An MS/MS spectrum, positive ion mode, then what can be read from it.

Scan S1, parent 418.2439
201.112:999[C10H17O4+] 129.055:546[C6H9O3+] 111.044:498[C6H7O2+] 295.154:479 401.218:302[C20H33O8+ loss of NH3] 147.065:287[C6H11O4+] 183.102:273[C10H15O3+] 101.060:225[C5H9O2+] 99.044:113[C5H7O2+] 329.160:103[C16H25O7+ loss of C4H11NO] 205.122:101[C13H17O2+] 83.049:66[C5H7O+] 255.159:65[C14H23O4+ loss of C6H13NO4] 253.143:52[C14H21O4+ loss of C6H15NO4]
Call: Ion formula C20H36NO8+; adduct and structure open. Estimated probability 0.98. Retention time: 7.0 min.

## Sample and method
Source given for the study: environmental samples
Mass spectrometer: Q Exactive
Study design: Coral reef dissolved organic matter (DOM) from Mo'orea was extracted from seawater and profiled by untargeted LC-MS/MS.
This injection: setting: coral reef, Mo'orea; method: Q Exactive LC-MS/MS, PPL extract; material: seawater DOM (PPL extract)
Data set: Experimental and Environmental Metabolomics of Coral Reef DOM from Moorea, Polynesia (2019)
